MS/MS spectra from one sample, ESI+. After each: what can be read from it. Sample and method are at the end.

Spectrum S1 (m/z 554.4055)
TALL (>20%) | 554.4058 [precursor]
MEDIUM (5-20%) | 95.0855 [C7H11+]	156.1020 [C8H14NO2+]	238.1798 [C14H24NO2+]	312.2166 [C17H30NO4+]	444.3479 [C28H46NO3+ loss of C3H10O4]	462.3593 [C28H48NO4+ loss of C3H8O3]	500.3746 [C31H50NO4+ loss of 3 H2O]	518.3835 [C31H52NO5+ loss of 2 H2O]	536.3962 [C31H54NO6+ loss of H2O]
SHORT (<5%) | 81.0701 [C6H9+]	102.0548 [C4H8NO2+]	107.0854 [C8H11+]	110.0964 [C7H12N+]	119.0856 [C9H11+]	121.1011 [C9H13+]	133.1015 [C10H13+]	135.1172 [C10H15+]	138.0915 [C8H12NO+]	147.1171 [C11H15+]	159.1172 [C12H15+]	196.1331 [C11H18NO2+]	210.1497 [C12H20NO2+]	284.2216 [C16H30NO3+]	294.2060 [C17H28NO3+]	324.2530 [C19H34NO3+]	426.3360 [C28H44NO2+ loss of C3H12O5]	480.3667
Result: Composition C31H56NO7+; not identified further. Elutes at 8.4 min.

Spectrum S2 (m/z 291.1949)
TALL (>20%) | 111.0805 [C7H11O+ loss of C11H16O2]	151.0755 [C9H11O2+ loss of C9H16O]	189.1275 [C13H17O+ loss of C5H10O2]	207.1381 [C13H19O2+ loss of C5H8O]	291.1950 [precursor]
MEDIUM (5-20%) | 93.0700 [C7H9+ loss of C11H18O3]	95.0855 [C7H11+ loss of C11H16O3]	123.0805 [C8H11O+ loss of C10H16O2]	163.1118 [C11H15O+ loss of C7H12O2]	179.1067 [C11H15O2+ loss of C7H12O]	197.1173 [C11H17O3+ loss of C7H10]	217.1224 [C14H17O2+ loss of C4H10O]	273.1845 [C18H25O2+ loss of H2O]
SHORT (<5%) | 107.0856	109.0649	119.0856	121.1012 [C9H13+ loss of C9H14O3]	133.1012 [C10H13+ loss of C8H14O3]	135.0807 [C9H11O+ loss of C9H16O2]	135.1168	145.1013	149.0962 [C10H13O+ loss of C8H14O2]	157.1015	161.0962	171.1169	173.1328	175.1120	177.0910 [C11H13O2+ loss of C7H14O]
Result: Composition C18H27O3+; not identified further. Elutes at 8.4 min.

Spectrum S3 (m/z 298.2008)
TALL (>20%) | 182.1176 [C10H16NO2+ loss of C6H12O2]	238.1804 [C14H24NO2+ loss of C2H4O2]	256.1907 [C14H26NO3+ loss of C2H2O]	298.2011 [precursor]
MEDIUM (5-20%) | 109.1013 [C8H13+ loss of C8H15NO4]	119.0858 [C9H11+ loss of C7H17NO4]	121.1011 [C9H13+ loss of C7H15NO4]	136.1122 [C9H14N+ loss of C7H14O4]	137.0965 [C9H13O+ loss of C7H15NO3]	154.1223 [C9H16NO+ loss of C7H12O3]	164.1071 [C10H14NO+ loss of C6H14O3]	165.0911 [C10H13O2+ loss of C6H15NO2]	178.1233 [C11H16NO+ loss of C5H12O3]	183.1016 [C10H15O3+ loss of C6H13NO]	196.1335 [C11H18NO2+ loss of C5H10O2]	206.1180	224.1288 [C12H18NO3+ loss of C4H10O]	239.1644 [C14H23O3+ loss of C2H5NO]	280.1911 [C16H26NO3+ loss of H2O]
SHORT (<5%) | 93.0702	123.0804	147.0808	220.1413	245.1546	257.1147	263.1650 [C16H23O3+ loss of H2O + NH3]	281.1739
Result: Ion formula probably C16H28NO4+. Elutes at 8.5 min.

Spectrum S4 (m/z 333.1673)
TALL (>20%) | 333.1672 [precursor]
MEDIUM (5-20%) | 151.0757 [C9H11O2+ loss of C8H15NaO3]	275.1253 [C14H20NaO4+ loss of C3H6O]	315.1587	315.1956
SHORT (<5%) | 81.0702 [C6H9+]	93.0699 [C7H9+]	95.0858 [C7H11+]	105.0701 [C8H9+]	107.0856 [C8H11+]	109.0651 [C7H9O+]	109.1014 [C8H13+]	119.0858 [C9H11+]	121.1012 [C9H13+]	123.0805 [C8H11O+]	131.0853 [C10H11+]	133.1013 [C10H13+]	135.0806 [C9H11O+ loss of C8H15NaO4]	135.1171 [C10H15+ loss of C7H11NaO5]	147.0807 [C10H11O+ loss of C7H15NaO4]	149.0962 [C10H13O+ loss of C7H13NaO4]	159.1177 [C12H15+ loss of C5H11NaO5]	175.1122 [C12H15O+ loss of C5H11NaO4]	189.1271 [C13H17O+ loss of C4H9NaO4]	207.1380 [C13H19O2+ loss of C4H7NaO3]	213.1273 [C15H17O+ loss of C2H9NaO4]	269.1889	273.1471 [C15H22NaO3+ loss of C2H4O2]
Result: Likely formula C17H26O5 ([M+Na]+, ion C17H26NaO5+). Elutes at 8.5 min.
Candidates for C17H26O5 [M+Na]+, with the chance of each: Cytosporin C, CCCCCC1=C(C=O)C2OC(C)(C)C(O)CC23OC3C1O, p=0.28; CC1CC(O)C2CC3OC(C)(C)OC3CC23OC(=O)CC13C, p=0.05; something else, p=0.67

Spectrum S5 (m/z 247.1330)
TALL (>20%) | 169.1013 [C13H13+ loss of C2H6O3]	183.1170 [C14H15+ loss of CH2O2 + H2O]	211.1120 [C15H15O+ loss of 2 H2O]	229.1225 [C15H17O2+ loss of H2O]	247.1328 [precursor]
MEDIUM (5-20%) | 124.0870	155.0856 [C12H11+ loss of C3H8O3]	171.0806 [C12H11O+ loss of C3H8O2]	187.1121 [C13H15O+ loss of C2H4O2]
SHORT (<5%) | 81.0705	105.0702	107.0860	109.0651	119.0858	131.0857	145.1011	157.1011	159.0808	159.1165	168.0936	173.0961	173.1333	187.1483	189.0915	193.1014 [C15H13+ loss of 3 H2O]	196.0880	211.1475	229.1562
Result: Composition C15H19O3+; not identified further. Elutes at 8.6 min.

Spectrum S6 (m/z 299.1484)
TALL (>20%) | 95.0856 [C7H11+]	105.0700 [C8H9+ loss of C7H14O6]	107.0856 [C8H11+ loss of C7H12O6]	109.1013 [C8H13+ loss of C7H10O6]	119.0859 [C9H11+ loss of C6H12O6]	121.1013 [C9H13+ loss of C6H10O6]	123.0806 [C8H11O+ loss of C7H12O5]	131.0857 [C10H11+ loss of C5H12O6]	133.1011 [C10H13+ loss of C5H10O6]	145.1013 [C11H13+ loss of C4H10O6]	149.0963 [C10H13O+ loss of C5H10O5]	161.0961 [C11H13O+ loss of C4H10O5]	163.1122 [C11H15O+ loss of C4H8O5]	165.0912 [C10H13O2+ loss of C5H10O4]	179.1066 [C11H15O2+ loss of C4H8O4]	189.0914 [C12H13O2+ loss of C3H10O4]	205.1225 [C13H17O2+ loss of C2H6O4]	207.1016 [C12H15O3+ loss of C3H8O3]	221.1171 [C13H17O3+ loss of C2H6O3]	221.1544 [C14H21O2+ loss of CH2O4]	223.1333 [C13H19O3+ loss of C2H4O3]	225.1121 [C12H17O4+ loss of C3H6O2]	235.0968 [C13H15O4+ loss of C2H8O2]	239.1651	249.1122 [C14H17O4+ loss of CH6O2]	249.1487	267.1225 [C14H19O5+ loss of CH4O]	281.1750
Result: Likely formula C15H22O6 ([M+H]+, ion C15H23O6+). Elutes at 8.6 min.

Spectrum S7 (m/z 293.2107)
TALL (>20%) | 215.1435 [C15H19O+ loss of C3H10O2]	233.1539 [C15H21O2+ loss of C3H8O]	275.2004 [C18H27O2+ loss of H2O]	293.2107 [precursor]
MEDIUM (5-20%) | 85.0649 [C5H9O+]	121.1013 [C9H13+ loss of C9H16O3]	135.0804 [C9H11O+ loss of C9H18O2]	139.0755 [C8H11O2+ loss of C10H18O]	145.1013 [C11H13+ loss of C7H16O3]	149.0963 [C10H13O+ loss of C8H16O2]	195.1384 [C12H19O2+ loss of C6H10O]	257.1898 [C18H25O+ loss of 2 H2O]
SHORT (<5%) | 95.0492 [C6H7O+ loss of C12H22O2]	95.0855 [C7H11+ loss of C11H18O3]	107.0855 [C8H11+ loss of C10H18O3]	109.1013 [C8H13+ loss of C10H16O3]	119.0856	123.0808	133.1013	137.0960	163.1121	167.1068	173.1329	177.1276 [C12H17O+ loss of C6H12O2]	181.1221	189.1279 [C13H17O+ loss of C5H12O2]	201.1273	233.1156
Result: Composition C18H29O3+; not identified further. Elutes at 8.8 min.

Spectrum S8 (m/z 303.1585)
TALL (>20%) | 203.1068 [C13H15O2+ loss of C5H8O2]	245.1174 [C15H17O3+ loss of C3H6O]	303.1585 [precursor]
MEDIUM (5-20%) | 83.0858 [C6H11+]	107.0855 [C8H11+ loss of C10H12O4]	151.0754 [C9H11O2+ loss of C9H12O2]	161.0600 [C10H9O2+ loss of C8H14O2]	161.0962 [C11H13O+ loss of C7H10O3]	163.0754 [C10H11O2+ loss of C8H12O2]	175.1119 [C12H15O+ loss of C6H8O3]	177.0549 [C10H9O3+ loss of C8H14O]	187.0755 [C12H11O2+ loss of C6H12O2]	201.0912 [C13H13O2+ loss of C5H10O2]	202.0989 [C13H14O2+•]	227.1069 [C15H15O2+ loss of C3H8O2]	242.2390	243.1380 [C16H19O2+ loss of C2H4O2]	261.1486 [C16H21O3+ loss of C2H2O]
SHORT (<5%) | 83.0493 [C5H7O+]	125.0963 [C8H13O+ loss of C10H10O3]	135.0444 [C8H7O2+ loss of C10H16O2]	135.0803 [C9H11O+ loss of C9H12O3]	159.0803 [C11H11O+ loss of C7H12O3]	201.1280 [C14H17O+ loss of C4H6O3]	209.0966 [C15H13O+ loss of C3H10O3]	219.1387 [C14H19O2+ loss of C4H4O2]	225.1274 [C16H17O+ loss of C2H6O3]	285.1847
Result: Composition C18H23O4+; not identified further. Elutes at 8.8 min.

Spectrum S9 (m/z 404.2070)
TALL (>20%) | 242.1541 [C16H20NO+ loss of C6H10O5]
MEDIUM (5-20%) | 85.0286 [C4H5O2+]	186.0915 [C12H12NO+]
SHORT (<5%) | 97.0286 [C5H5O2+]	127.0391 [C6H7O3+]	145.0496	266.1536
Result: Ion formula probably C22H30NO6+. Elutes at 8.8 min.

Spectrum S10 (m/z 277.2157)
TALL (>20%) | 95.0856 [C7H11+ loss of C11H18O2]	177.1277 [C12H17O+ loss of C6H12O]	201.1638 [C15H21+ loss of C3H8O2]	259.2056 [C18H27O+ loss of H2O]	277.2156 [precursor]
MEDIUM (5-20%) | 81.0701 [C6H9+ loss of C12H20O2]	105.0699 [C8H9+ loss of C10H20O2]	107.0855 [C8H11+ loss of C10H18O2]	109.1012 [C8H13+ loss of C10H16O2]	119.0855 [C9H11+ loss of C9H18O2]	121.1012 [C9H13+ loss of C9H16O2]	123.0802 [C8H11O+ loss of C10H18O]	123.1169 [C9H15+ loss of C9H14O2]	133.1013 [C10H13+ loss of C8H16O2]	137.0962 [C9H13O+ loss of C9H16O]	145.1014 [C11H13+ loss of C7H16O2]	147.1173 [C11H15+ loss of C7H14O2]	157.1013	159.1171 [C12H15+ loss of C6H14O2]	161.1325 [C12H17+ loss of C6H12O2]	167.1069 [C10H15O2+ loss of C8H14]	171.1170	173.1327 [C13H17+ loss of C5H12O2]	175.1483 [C13H19+ loss of C5H10O2]	179.0705	185.1328	203.1436 [C14H19O+ loss of C4H10O]	241.1949 [C18H25+ loss of 2 H2O]
Result: Composition C18H29O2+; not identified further. Elutes at 8.8 min.

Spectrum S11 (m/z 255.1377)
TALL (>20%) | 255.1379 [precursor]
MEDIUM (5-20%) | 103.0543 [C8H7+ loss of C9H12O2]	131.0492 [C9H7O+ loss of C8H12O]	131.0855 [C10H11+ loss of C7H8O2]	219.1171 [C17H15+ loss of 2 H2O]	240.1145 [C16H16O2+•]
SHORT (<5%) | 83.0492 [C5H7O+ loss of C12H12O]	91.0544 [C7H7+ loss of C10H12O2]	95.0856 [C7H11+ loss of C10H8O2]	105.0335 [C7H5O+ loss of C10H14O]	107.0855 [C8H11+ loss of C9H8O2]	113.0597 [C6H9O2+ loss of C11H10]	121.1011 [C9H13+ loss of C8H6O2]	123.0803 [C8H11O+ loss of C9H8O]	159.0807 [C11H11O+ loss of C6H8O]	167.0856 [C13H11+ loss of C4H8O2]	169.1012 [C13H13+ loss of C4H6O2]	177.1276	179.0856 [C14H11+ loss of C3H8O2]	181.1012 [C14H13+ loss of C3H6O2]	194.1091 [C15H14+•]	195.1171 [C15H15+ loss of C2H4O2]	195.1379	204.0931 [C16H12+•]	209.1331 [C16H17+ loss of CH2O2]	222.1040 [C16H14O+•]	225.0910 [C15H13O2+ loss of C2H6]	237.1280 [C17H17O+ loss of H2O]
Result: Composition C17H19O2+; not identified further. Elutes at 8.8 min.

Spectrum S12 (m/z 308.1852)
TALL (>20%) | 206.1179 [C12H16NO2+ loss of C5H10O2]	224.1286 [C12H18NO3+ loss of C5H8O]	290.1749 [C17H24NO3+ loss of H2O]	308.1869 [precursor]
MEDIUM (5-20%) | 164.1073 [C10H14NO+ loss of C7H12O3]	234.1133 [C13H16NO3+ loss of C4H10O]	262.1805 [C16H24NO2+ loss of CH2O2]
SHORT (<5%) | 150.0551	178.0505	178.1230
Result: Likely formula C17H25NO4 ([M+H]+, ion C17H26NO4+). Elutes at 9.0 min.

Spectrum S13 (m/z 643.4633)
TALL (>20%) | 103.0754 [C5H11O2+]	115.0753 [C6H11O2+]	117.0911 [C6H13O2+]	161.1178 [C8H17O3+]	175.1327 [C9H19O3+]
MEDIUM (5-20%) | 97.0647 [C6H9O+]	99.0808 [C6H11O+]	101.0598 [C5H9O2+]	131.0706 [C6H11O3+]	219.1598 [C11H23O4+]	333.1671	447.3460
SHORT (<5%) | 87.0444	89.0424	100.0301	129.0369	136.8525	155.0858	203.7704	300.1617	343.0547	448.3463	543.7365
Result: Likely formula C32H66O12 ([M+H]+, ion C32H67O12+). Elutes at 9.0 min.
Candidates for C32H66O12 [M+H]+, with the chance of each: CCOCC(O)COC(C)COC(C)COC(C)COC(C)COC(C)COC(C)COC(C)COC(C)COC(C)CO, p=0.10; CC(O)COC(C)COC(C)COC(C)COC(C)COC(C)COC(C)COC(C)COC(C)COC(C)COCCO (in silico), p=0.09; CC(CO)OCC(C)OCC(C)OCC(C)OCC(C)OCC(C)OCC(C)OCC(C)OCC(C)OCC(C)OCCO (in silico), p=0.05; something else, p=0.76

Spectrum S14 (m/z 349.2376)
TALL (>20%) | 79.0546 [C6H7+]	81.0702 [C6H9+]	91.0544 [C7H7+]	93.0700 [C7H9+]	95.0856 [C7H11+]	105.0701 [C8H9+]	107.0858 [C8H11+]	117.0701 [C9H9+]	119.0857 [C9H11+]	121.1014 [C9H13+]	129.0698 [C10H9+]	131.0857 [C10H11+]	133.1012 [C10H13+]	139.0756	143.0856 [C11H11+]	147.1169 [C11H15+]	157.1014 [C12H13+ loss of C9H20O4]	159.1171 [C12H15+ loss of C9H18O4]	169.1015 [C13H13+ loss of C8H20O4]	171.1171 [C13H15+ loss of C8H18O4]	183.1172	185.1332 [C14H17+ loss of C7H16O4]	189.1278 [C13H17O+ loss of C8H16O3]	197.1329	281.1899	299.2006	313.2161 [C21H29O2+ loss of 2 H2O]	349.2374 [precursor]
Result: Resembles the [M+H]+ spectrum of terpestacin (CC1=CCC2(C)C(=O)C(=O)C(=C(C)CO)C2CCC(C)C(O)CCC(C)=CCC1, m/z 403.2843); the precursor differs by -C4H6. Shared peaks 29, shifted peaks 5. So [M+H]+ of C21H32O4. Treat the relationship as a lead only. Elutes at 9.1 min.

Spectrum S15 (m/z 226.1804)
TALL (>20%) | 95.0858 [C7H11+ loss of C6H13NO2]	161.9701	162.0076	163.1486 [C12H19+ loss of CH5NO2]	180.1748 [C12H22N+ loss of CH2O2]	226.1804 [precursor]
MEDIUM (5-20%) | 81.0702 [C6H9+ loss of C7H15NO2]	83.0857 [C6H11+ loss of C7H13NO2]	84.9599	91.0544 [C7H7+ loss of C6H17NO2]	93.0700 [C7H9+ loss of C6H15NO2]	97.1012 [C7H13+ loss of C6H11NO2]	107.0855 [C8H11+ loss of C5H13NO2]	109.1013 [C8H13+ loss of C5H11NO2]	117.9796	121.1013 [C9H13+ loss of C4H11NO2]	173.1329 [C13H17+ loss of 2 H2O + NH3]	181.1591 [C12H21O+ loss of CH3NO]	198.1854 [C12H24NO+ loss of CO]
SHORT (<5%) | 79.0543 [C6H7+ loss of C7H17NO2]	97.0649 [C6H9O+ loss of C7H15NO]	114.9566	115.9644	116.9722	124.1123 [C8H14N+ loss of C5H10O2]	138.1279 [C9H16N+ loss of C4H8O2]	143.9973	208.1697 [C13H22NO+ loss of H2O]
Result: Composition C13H24NO2+; not identified further. Elutes at 9.1 min.

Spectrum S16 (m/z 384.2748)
TALL (>20%) | 79.0546 [C6H7+]	81.0701 [C6H9+]	91.0544 [C7H7+]	93.0702 [C7H9+]	95.0495 [C6H7O+]	95.0856 [C7H11+]	105.0700 [C8H9+]	107.0858 [C8H11+]	109.0651 [C7H9O+]	111.0806 [C7H11O+]	117.0700 [C9H9+]	119.0858 [C9H11+]	121.1017 [C9H13+]	129.0702 [C10H9+]	131.0856 [C10H11+]	133.1013 [C10H13+]	139.0758 [C8H11O2+]	143.0859 [C11H11+]	145.1014 [C11H13+]	147.0804 [C10H11O+]	147.1171 [C11H15+]	159.1171 [C12H15+]	161.0964 [C11H13O+]	171.1024 [C9H15O3+]	171.1174 [C13H15+]	179.1069 [C11H15O2+]	189.1277 [C13H17O+ loss of C8H21NO4]	281.1907 [C20H25O+ loss of CH13NO4]
Result: Composition C21H38NO5+; not identified further. Elutes at 9.1 min.

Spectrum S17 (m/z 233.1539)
TALL (>20%) | 215.1436 [C15H19O+ loss of H2O]	233.1539 [precursor]
MEDIUM (5-20%) | 107.0857 [C8H11+ loss of C7H10O2]	149.0965 [C10H13O+ loss of C5H8O]	173.0965 [C12H13O+ loss of C3H8O]	189.1276 [C13H17O+ loss of C2H4O]
SHORT (<5%) | 81.0702 [C6H9+ loss of C9H12O2]	91.0544 [C7H7+ loss of C8H14O2]	95.0492 [C6H7O+ loss of C9H14O]	105.0700 [C8H9+ loss of C7H12O2]	109.0649 [C7H9O+ loss of C8H12O]	119.0857 [C9H11+ loss of C6H10O2]	121.0655 [C8H9O+ loss of C7H12O]	131.0857 [C10H11+ loss of C5H10O2]	133.0655 [C9H9O+ loss of C6H12O]	135.0807 [C9H11O+ loss of C6H10O]	145.1013 [C11H13+ loss of C4H8O2]	157.1017 [C12H13+ loss of C3H8O2]	159.0807 [C11H11O+ loss of C4H10O]	159.1171 [C12H15+ loss of C3H6O2]	173.1333 [C13H17+ loss of C2H4O2]	175.1119 [C12H15O+ loss of C3H6O]	177.0916 [C11H13O2+ loss of C4H8]	186.1039	187.1121 [C13H15O+ loss of C2H6O]	187.1481 [C14H19+ loss of CH2O2]	191.1433 [C13H19O+ loss of C2H2O]	200.1195 [C14H16O+•]
Result: Composition C15H21O2+; not identified further. Elutes at 9.1 min.

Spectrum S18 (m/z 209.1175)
TALL (>20%) | 84.9599	111.0441 [C6H7O2+ loss of C6H10O]	121.1013 [C9H13+ loss of C3H4O3]	149.0964 [C10H13O+ loss of C2H4O2]	153.0549 [C8H9O3+ loss of C4H8]	163.1120 [C11H15O+ loss of CH2O2]	181.1225 [C11H17O2+ loss of CO]	191.1068 [C12H15O2+ loss of H2O]	209.1173 [precursor]
MEDIUM (5-20%) | 81.0701 [C6H9+ loss of C6H8O3]	83.0492 [C5H7O+ loss of C7H10O2]	93.0701 [C7H9+ loss of C5H8O3]	95.0855 [C7H11+ loss of C5H6O3]	102.9703	107.0492 [C7H7O+ loss of C5H10O2]	107.0857 [C8H11+ loss of C4H6O3]	109.0285 [C6H5O2+ loss of C6H12O]	113.0596 [C6H9O2+ loss of C6H8O]	121.0649 [C8H9O+ loss of C4H8O2]	123.0803 [C8H11O+ loss of C4H6O2]	125.0601 [C7H9O2+ loss of C5H8O]	131.0859 [C10H11+ loss of C2H6O3]	133.1012 [C10H13+ loss of C2H4O3]	135.0805 [C9H11O+ loss of C3H6O2]	135.1169 [C10H15+ loss of C2H2O3]	143.9973	149.1331	163.1479
Result: Composition C12H17O3+; not identified further. Elutes at 9.3 min.

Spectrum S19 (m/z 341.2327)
TALL (>20%) | 83.0858 [C6H11+]	91.0543 [C7H7+]	95.0858 [C7H11+]	107.0857 [C8H11+]	109.1012 [C8H13+]	119.0860 [C9H11+]	121.1012 [C9H13+]	123.1170 [C9H15+]	131.0706 [C6H11O3+]	133.1013 [C10H13+]	135.1170 [C10H15+]	137.0963 [C9H13O+]	149.1326 [C11H17+ loss of C8H16O5]	151.1121 [C10H15O+ loss of C9H18O4]	151.1483 [C11H19+ loss of C8H14O5]	155.1068 [C9H15O2+ loss of C10H18O3]	177.1277 [C12H17O+ loss of C7H16O4]	207.1029	235.0959	235.2057 [C16H27O+ loss of C3H6O4]	245.1533 [C16H21O2+ loss of C3H12O3]	259.2057 [C18H27O+ loss of CH6O4]	269.1901 [C19H25O+ loss of H8O4]	277.2160 [C18H29O2+ loss of CH2O2 + H2O]	287.2005 [C19H27O2+ loss of 3 H2O]	295.2256	305.2112 [C19H29O3+ loss of 2 H2O]	323.2244
Result: Composition C19H33O5+; not identified further. Elutes at 9.3 min.

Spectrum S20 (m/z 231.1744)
TALL (>20%) | 133.1013 [C10H13+ loss of C6H10O]	147.1170 [C11H15+ loss of C5H8O]	213.1640 [C16H21+ loss of H2O]	231.1746 [precursor]
MEDIUM (5-20%) | 81.0701 [C6H9+ loss of C10H14O]	91.0543 [C7H7+ loss of C9H16O]	95.0856 [C7H11+ loss of C9H12O]	105.0700 [C8H9+ loss of C8H14O]	117.0700 [C9H9+ loss of C7H14O]	119.0858 [C9H11+ loss of C7H12O]	121.1012 [C9H13+ loss of C7H10O]	131.0858 [C10H11+ loss of C6H12O]	145.1012 [C11H13+ loss of C5H10O]	157.1013 [C12H13+ loss of C4H10O]	171.1171 [C13H15+ loss of C3H8O]	175.0755	185.1330 [C14H17+ loss of C2H6O]	187.1485 [C14H19+ loss of C2H4O]	213.1278
SHORT (<5%) | 79.0545 [C6H7+ loss of C10H16O]	93.0699 [C7H9+ loss of C9H14O]	97.0650 [C6H9O+ loss of C10H14]	107.0858 [C8H11+ loss of C8H12O]	129.0698 [C10H9+ loss of C6H14O]	135.1169 [C10H15+ loss of C6H8O]	143.0858 [C11H11+ loss of C5H12O]	149.0963 [C10H13O+ loss of C6H10]	159.1174 [C12H15+ loss of C4H8O]
Result: Composition C16H23O+; not identified further. Elutes at 9.3 min.

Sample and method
Sample origin: Pseudo-nitzschia delicatissima
MS platform: Q-Exactive
Material: culture dissolved organic matter
Extract: filtered (DOM)
Project: Pseudonitzschia Metabolomes
